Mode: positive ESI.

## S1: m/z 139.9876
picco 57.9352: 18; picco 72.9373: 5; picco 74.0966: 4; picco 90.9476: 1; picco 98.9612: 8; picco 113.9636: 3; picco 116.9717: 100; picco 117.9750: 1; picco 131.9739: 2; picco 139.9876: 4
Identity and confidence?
Unknown. It comes off at 539 s.

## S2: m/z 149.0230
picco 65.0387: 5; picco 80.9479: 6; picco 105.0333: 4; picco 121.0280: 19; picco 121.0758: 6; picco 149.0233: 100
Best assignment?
Ion formula C8H5O3+; adduct and structure open. (p = 1.00). It comes off at 544 s.
Annotated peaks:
65.0387 = C5H5+ (loss of C3O3)
105.0333 = C7H5O+ (loss of CO2)
121.0280 = C7H5O2+ (loss of CO)
149.0233 = C8H5O3+ precursor

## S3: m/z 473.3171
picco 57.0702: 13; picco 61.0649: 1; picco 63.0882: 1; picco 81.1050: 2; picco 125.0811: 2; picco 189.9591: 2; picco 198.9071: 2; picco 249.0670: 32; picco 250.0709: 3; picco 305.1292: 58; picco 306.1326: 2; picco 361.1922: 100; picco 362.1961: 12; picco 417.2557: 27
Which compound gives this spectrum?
Ion C29H46O3P+, likely [M+H]+ of C29H45O3P; structure open. Class: Benzene and substituted derivatives. (p = 0.93). It comes off at 545 s.
Possible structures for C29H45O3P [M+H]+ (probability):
CC(C)(C)c1ccc(OP(C)(=O)Oc2ccc(C(C)(C)C)cc2C(C)(C)C)c(C(C)(C)C)c1: 25%
bis(2,4-ditert-butylphenyl) methyl phosphite, COP(Oc1ccc(C(C)(C)C)cc1C(C)(C)C)Oc1ccc(C(C)(C)C)cc1C(C)(C)C: 14%
Cc1cc(C(C)(C)C)c(OP(O)Oc2ccc(C(C)(C)C)cc2C(C)(C)C)c(C(C)(C)C)c1: 11%
other: 50%
Annotated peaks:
57.0702 = C4H9+
249.0670 = C13H14O3P+
305.1292 = C17H22O3P+
361.1922 = C21H30O3P+
417.2557 = C25H38O3P+ (loss of C4H8)

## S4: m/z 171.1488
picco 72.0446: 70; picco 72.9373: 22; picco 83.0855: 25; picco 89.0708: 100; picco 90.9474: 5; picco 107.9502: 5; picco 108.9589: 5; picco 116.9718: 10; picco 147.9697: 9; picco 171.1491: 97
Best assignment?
Ion C9H19N2O+, likely [M+H]+ of C9H18N2O; structure open. (p = 0.98). It comes off at 562 s.
Possible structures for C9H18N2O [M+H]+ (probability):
3-Cyclohexyl-1,1-dimethylurea, CN(C)C(=O)NC1CCCCC1: 42%
other: 58%
Annotated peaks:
72.0446 = C3H6NO+ (loss of C6H13N)
83.0855 = C6H11+ (loss of C3H8N2O)
89.0708 = C3H9N2O+ (loss of C6H10)
171.1491 = C9H19N2O+ precursor

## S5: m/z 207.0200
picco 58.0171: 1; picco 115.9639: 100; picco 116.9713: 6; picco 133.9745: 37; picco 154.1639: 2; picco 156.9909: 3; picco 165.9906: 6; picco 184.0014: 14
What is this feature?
Unknown. It comes off at 604 s.

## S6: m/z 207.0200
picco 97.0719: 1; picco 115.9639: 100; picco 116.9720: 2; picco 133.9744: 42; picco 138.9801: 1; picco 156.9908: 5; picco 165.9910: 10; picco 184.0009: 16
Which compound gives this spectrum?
Unknown. It comes off at 695 s.

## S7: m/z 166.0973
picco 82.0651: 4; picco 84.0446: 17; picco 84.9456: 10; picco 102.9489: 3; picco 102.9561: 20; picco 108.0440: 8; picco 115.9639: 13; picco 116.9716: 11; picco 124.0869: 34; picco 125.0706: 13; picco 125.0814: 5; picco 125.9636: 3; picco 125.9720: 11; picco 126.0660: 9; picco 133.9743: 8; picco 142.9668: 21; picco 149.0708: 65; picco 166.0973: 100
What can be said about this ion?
Ion formula C8H12N3O+; adduct and structure open. (p = 0.93). It comes off at 703 s.
Annotated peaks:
82.0651 = C5H8N+ (loss of C3H4N2O)
84.0446 = C4H6NO+ (loss of C4H6N2)
108.0440 = C6H6NO+ (loss of C2H6N2)
124.0869 = C6H10N3+ (loss of C2H2O)
125.0706 = C6H9N2O+ (loss of C2H3N)
126.0660 = C5H8N3O+ (loss of C3H4)
149.0708 = C8H9N2O+ (loss of NH3)
166.0973 = C8H12N3O+ precursor

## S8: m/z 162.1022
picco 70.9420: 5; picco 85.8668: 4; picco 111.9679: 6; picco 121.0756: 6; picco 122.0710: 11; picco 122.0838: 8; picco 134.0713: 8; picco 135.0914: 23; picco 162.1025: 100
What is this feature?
Ion formula C9H12N3+; adduct and structure open. (p = 0.99). It comes off at 705 s.
Annotated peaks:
121.0756 = C7H9N2+ (loss of C2H3N)
122.0710 = C6H8N3+ (loss of C3H4)
122.0838 = C7H10N2+•
134.0713 = C7H8N3+ (loss of C2H4)
135.0914 = C8H11N2+ (loss of HCN)
162.1025 = C9H12N3+ precursor

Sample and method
Sample origin: Homo sapiens
Instrument: Q Exactive
Preparation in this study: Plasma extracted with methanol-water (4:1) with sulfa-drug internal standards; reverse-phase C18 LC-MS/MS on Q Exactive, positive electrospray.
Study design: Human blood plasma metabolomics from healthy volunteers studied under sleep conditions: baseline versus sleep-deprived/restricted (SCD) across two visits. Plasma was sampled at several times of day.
Method: C18 positive mode Q Exactive
Extract: methanol-water (4:1)
Clinical group: sleep deprivation
Time: Visit2
Sampling clock time: 23:15
Material: blood plasma
Study: ONR Primary - Human-Plasma
Tags: GNPS, metabolomics, sleep, humans
